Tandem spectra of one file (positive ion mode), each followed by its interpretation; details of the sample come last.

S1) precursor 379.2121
97.065 23 C6H9O+
109.065 19 C7H9O+
121.065 36 C8H9O+
123.081 17 C8H11O+
141.127 14
145.101 13 C11H13+
169.122 25
267.174 79 C19H23O+
285.185 33 C19H25O2+ (loss of C2H6O4)
313.179 17 C20H25O3+ (loss of CH6O3)
331.190 72
343.191 15 C21H27O4+ (loss of 2 H2O)
349.201 17
379.212 100 C21H31O6+ (precursor)
What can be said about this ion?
Formula C21H30O6, ion [M+H]+. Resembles 18-hydroxycortisol (CC12CCC(=O)C=C1CCC1C2C(O)CC2(CO)C1CCC2(O)C(=O)CO) but not peak for peak; possibly an isomer. Compound class: Steroids and steroid derivatives. Observed at 165 s.

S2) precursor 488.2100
85.029 3
165.091 7 C10H13O2+
189.091 4
203.107 3
213.128 3
215.107 6 C14H15O2+
217.123 6 C14H17O2+
231.138 38 C15H19O2+
241.122 12 C16H17O2+
259.133 44 C16H19O3+
260.137 3
277.143 100 C16H21O4+
278.147 7
295.154 3
Which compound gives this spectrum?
Ion C22H34NO11+, likely [M+NH4]+ of C22H30O11; structure open. Observed at 190 s.

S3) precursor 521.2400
73.029 7 C3H5O2+
85.029 13 C4H5O2+
113.023 8 C5H5O3+
121.065 21 C8H9O+
131.034 5 C5H7O4+
135.080 5 C9H11O+
141.018 13 C6H5O4+
147.081 7 C10H11O+
163.112 5 C11H15O+
301.180 10 C19H25O3+
327.194 10
345.206 100 C21H29O4+
346.210 7
521.235 9 C27H37O10+ (precursor)
Best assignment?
Ion C27H37O10+, likely [M+H]+ of C27H36O10; structure open. Observed at 193 s.
Chance of each structure for C27H36O10 [M+H]+: 0.09 CC12CCC(=O)C=C1CCC1C2C(=O)CC2(C)C(C(=O)COC3OC(C(=O)O)C(O)C(O)C3O)CCC12 (in silico) | 0.03 CC12CCC(=O)C=C1C(=O)CC1C2CCC2(C)C(C(=O)COC3OC(C(=O)O)C(O)C(O)C3O)CCC12 | 0.03 CC12CCC(=O)C=C1CCC1C2C(=O)CC2(C)C(C(=O)COC(=O)C(O)C(O)C(O)C(O)C=O)CCC12 (in silico) | 0.85 something else

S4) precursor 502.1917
55.055 3
83.086 6 C6H11+
97.101 27 C7H13+
107.086 3
125.096 57 C8H13O+
141.018 4
143.107 100 C8H15O2+
149.024 24 C8H5O3+
161.117 12 C8H17O3+
167.034 6 C8H7O4+
255.211 6 C19H27+
272.209 4
273.221 4
309.133 4 C16H21O6+
Best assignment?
Ion C22H32NO12+, likely [M+NH4]+ of C22H28O12; structure open. Likely class: Organooxygen compounds. Observed at 197 s.

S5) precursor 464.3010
145.101 56
197.133 37 C15H17+
199.148 56 C15H19+
243.138 48 C16H19O2+
245.154 47 C16H21O2+
253.196 100
271.206 52
307.242 80 C23H31+
325.253 78 C23H33O+
335.237 44 C24H31O+
353.248 100 C24H33O2+
371.259 38 C24H35O3+ (loss of C2H7NO3)
446.290 67 C26H40NO5+ (loss of H2O)
464.301 44 C26H42NO6+ (precursor)
What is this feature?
Level 3: related to the [M+H]+ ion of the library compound, CC(CCC(=O)OCCN)C1CCC2C3C(O)CC4CC(O)CCC4(C)C3CC(=O)C12C, with +O -H2 (+13.9793 Da). (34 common, 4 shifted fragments) Likely C26H41NO6, observed as [M+H]+. Reads as CH2 oxidized to a carbonyl. The formula is firmer than the structure. Observed at 197 s.

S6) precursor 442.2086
105.071 7
109.101 8 C8H13+
145.101 7 C11H13+
149.060 8 C9H9O2+
159.117 6 C12H15+
185.133 13 C14H17+
203.107 11 C13H15O2+
213.128 17 C15H17O+
229.123 13 C15H17O2+
230.126 24
231.138 93 C15H19O2+
247.169 13 C16H23O2+
249.149 100 C15H21O3+
250.152 7
Which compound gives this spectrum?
Ion C21H32NO9+, likely [M+NH4]+ of C21H28O9; structure open. Observed at 201 s.

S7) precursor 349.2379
81.070 24 C6H9+
95.086 25 C7H11+
107.086 19 C8H11+
109.101 21 C8H13+
121.101 19 C9H13+
135.117 22 C10H15+
145.101 17 C11H13+
159.117 22 C12H15+
185.133 21 C14H17+
187.110 34
277.195 19
295.205 39 C21H27O+ (loss of 3 H2O)
313.216 52 C21H29O2+ (loss of 2 H2O)
331.227 100 C21H31O3+ (loss of H2O)
What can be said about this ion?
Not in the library, but it fragments like Alfaxalone (CC(=O)C1CCC2C3CCC4CC(O)CCC4(C)C3C(=O)CC12C) offset by +15.9949 = +O. 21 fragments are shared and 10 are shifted. Formula C21H32O4, [M+H]+. The scaffold is a hypothesis. Observed at 206 s.

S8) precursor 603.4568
60.081 6 C3H10N+
71.086 3
85.029 48 C4H5O2+
144.102 2
243.159 14 C13H23O4+
302.232 100 C16H32NO4+
303.235 6
Annotation?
Ion formula C32H63N2O8+; adduct and structure open. Likely class: Fatty Acyls. Observed at 211 s.

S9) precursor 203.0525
94.041 1
97.011 2 C5H5S+
109.011 5 C6H5S+ (loss of C6H6O)
114.128 1
125.006 28 C6H5OS+ (*S(=O)c1ccccc1)
157.025 1
185.042 2 C12H9S+ (loss of H2O)
186.050 40 C12H10S+•
187.053 2
203.053 100 C12H11OS+ (precursor)
What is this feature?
[M+H]+, C12H10OS, O=S(c1ccccc1)c1ccccc1, Diphenylsulfoxide [level 2]. (Benzenoids / Benzene and substituted derivatives). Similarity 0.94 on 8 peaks. Observed at 214 s.

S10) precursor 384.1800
67.055 27 C5H7+
81.070 19 C6H9+
85.029 35 C4H5O2+
88.039 18 C3H6NO2+
93.070 15 C7H9+
95.086 17 C7H11+
97.011 14
109.101 14 C8H13+
114.055 61 C5H8NO2+
142.050 22 C6H8NO3+
160.061 100 C6H10NO4+
173.133 17 C13H17+
306.152 14
320.168 15
Best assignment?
Formula only (level 4): ion C22H26NO5+; adduct uncertain. Observed at 215 s.

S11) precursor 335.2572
85.029 86 C4H5O2+
85.065 28 C5H9O+
95.086 22 C7H11+
111.081 34 C7H11O+
133.101 39 C10H13+
135.117 21 C10H15+
145.101 20 C11H13+
147.117 44 C11H15+
159.117 29 C12H15+
161.133 23 C12H17+
253.195 30 C19H25+ (loss of C2H10O3)
271.206 21 C19H27O+ (loss of C2H8O2)
281.226 100 C21H29+ (loss of 3 H2O)
299.236 92 C21H31O+ (loss of 2 H2O)
Annotation?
Ion formula C21H35O3+; adduct and structure open. Likely class: Steroids and steroid derivatives. Observed at 222 s.

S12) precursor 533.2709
163.000 4
199.022 11 C6H8NaO6+
357.241 100 C21H34NaO3+
358.244 8
533.272 16 C27H42NaO9+ (precursor)
Annotation?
Ion C27H42NaO9+, likely [M+Na]+ of C27H42O9; structure open. Likely class: Steroids and steroid derivatives. Observed at 243 s.
Chance of each structure for C27H42O9 [M+Na]+: 0.08 17alpha-hydroxypregnanolone glucuronide, CC(=O)C1(O)CCC2C3CCC4CC(OC5OC(C(=O)O)C(O)C(O)C5O)CCC4(C)C3CCC21C | 0.06 CC12CCC(O)CC1CCC1C2CCC2(C)C(C(=O)COC3OC(C(=O)O)C(O)C(O)C3O)CCC12 | 0.86 something else

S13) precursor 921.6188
72.081 3
86.097 2
95.085 2
175.148 3
189.164 2
203.180 2
285.258 16 C21H33+
454.293 15 C26H41NNaO4+
455.297 3
470.288 60 C26H41NNaO5+
471.292 74
472.302 100
473.307 14
474.309 2
Which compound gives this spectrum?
Ion formula C52H86N2NaO10+; adduct and structure open. Another ion of the same compound would help confirm this. Observed at 247 s.

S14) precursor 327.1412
81.070 2 C6H9+
85.029 6 C4H5O2+
181.084 4 C8H14NaO3+
207.063 5 C9H12NaO4+
211.058 2 C8H12NaO5+
225.074 5 C9H14NaO5+
238.110 4
253.068 6 C10H14NaO6+ (loss of C4H10O)
257.118 5
268.121 7
281.136 15 C13H22NaO5+ (loss of CH2O2)
287.128 3
298.131 12
327.141 100 C14H24NaO7+ (precursor)
What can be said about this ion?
Ion C14H24NaO7+, likely [M+Na]+ of C14H24O7; structure open. Likely class: Carboxylic acids and derivatives. Another ion of the same compound would help confirm this. Observed at 257 s.

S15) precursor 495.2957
95.086 8 C7H11+
135.117 14 C10H15+
141.018 9 C6H5O4+
147.117 11 C11H15+
161.133 11 C12H17+
173.133 9 C13H17+
175.148 8 C13H19+
187.148 7 C14H19+
201.164 10 C15H21+
257.227 19 C19H29+
283.242 100 C21H31+
284.245 9
301.252 78 C21H33O+
319.263 9 C21H35O2+
Annotation?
Ion C27H43O8+, likely [M+H]+ of C27H42O8; structure open. Likely class: Steroids and steroid derivatives. Observed at 258 s.
Chance of each structure for C27H42O8 [M+H]+: 0.19 CC(=O)C1CCC2C3CCC4CC(OC5OC(C(=O)O)C(O)C(O)C5O)CCC4(C)C3CCC12C (in silico) | 0.81 something else

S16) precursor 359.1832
81.070 2 C6H9+
95.085 2 C7H11+
107.086 1 C8H11+
109.101 1 C8H13+
121.101 1 C9H13+
130.050 2
135.117 1 C10H15+
147.117 1 C11H15+
149.132 1 C11H17+
283.242 3
301.252 2
341.173 12 C19H26NaO4+ (loss of H2O)
342.176 1
359.184 100 C19H28NaO5+ (precursor)
Which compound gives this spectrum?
Ion C19H28NaO5+, likely [M+Na]+ of C19H28O5; structure open. Observed at 259 s.

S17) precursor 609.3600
85.065 3
95.049 4 C6H7O+
141.018 4
145.101 5 C11H13+
147.117 13 C11H15+
159.117 5 C12H15+
161.133 4
173.133 4 C13H17+
255.211 100 C19H27+
256.214 6
273.221 22 C19H29O+
397.309 4 C27H41O2+
415.322 4
449.254 20 C25H37O7+
Best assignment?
Ion C33H53O10+, likely [M+H]+ of C33H52O10; structure open. Likely class: Steroids and steroid derivatives. Observed at 286 s.

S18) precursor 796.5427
57.070 43 C4H9+
87.044 28 C4H7O2+
89.060 100 C4H9O2+
121.065 14 C8H9O+
131.070 10 C6H11O3+
133.086 59 C6H13O3+
147.081 12 C10H11O+
149.096 5 C10H13O+
165.091 7 C10H13O2+
175.097 6 C8H15O4+
177.113 17 C8H17O4+
233.190 22 C16H25O+
277.216 25 C18H29O2+
321.242 4
What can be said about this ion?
Ion C40H78NO14+, likely [M+NH4]+ of C40H74O14; structure open. Observed at 311 s.
Chance of each structure for C40H74O14 [M+NH4]+: 0.48 Triton X-100.13, CC(C)(C)CC(C)(C)c1ccc(OCCOCCOCCOCCOCCOCCOCCOCCOCCOCCOCCOCCOCCO)cc1 | 0.15 CCCCCCCCc1ccc(OCCOCCOCCOCCOCCOCCOCCOCCOCCOCCOCCOCCOCCO)cc1 | 0.37 something else

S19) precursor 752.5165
57.070 51 C4H9+
87.044 26 C4H7O2+
89.060 100 C4H9O2+
121.065 17 C8H9O+
131.071 9 C6H11O3+
133.086 59 C6H13O3+
147.081 11 C10H11O+
149.096 5 C10H13O+
165.091 9 C10H13O2+
175.097 6 C8H15O4+
177.113 16 C8H17O4+
233.190 25 C16H25O+
277.216 28 C18H29O2+
361.274 5 C23H37O3+
What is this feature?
Ion C38H74NO13+, likely [M+NH4]+ of C38H70O13; structure open. Likely class: Benzene and substituted derivatives. Observed at 312 s.
Chance of each structure for C38H70O13 [M+NH4]+: 0.48 CC(C)(C)CC(C)(C)c1ccc(OCCOCCOCCOCCOCCOCCOCCOCCOCCOCCOCCOCCO)cc1 | 0.09 CCCCCCCCc1ccc(OCCOCCOCCOCCOCCOCCOCCOCCOCCOCCOCCOCCO)cc1 | 0.43 something else

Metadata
Sample origin: Homo sapiens
Mass spectrometer: Q Exactive
Method: C18 positive ESI, Q Exactive
Extract: methanol
Clinical group: healthy
Material: urine
Project: Amerindians UrbanizationGradient
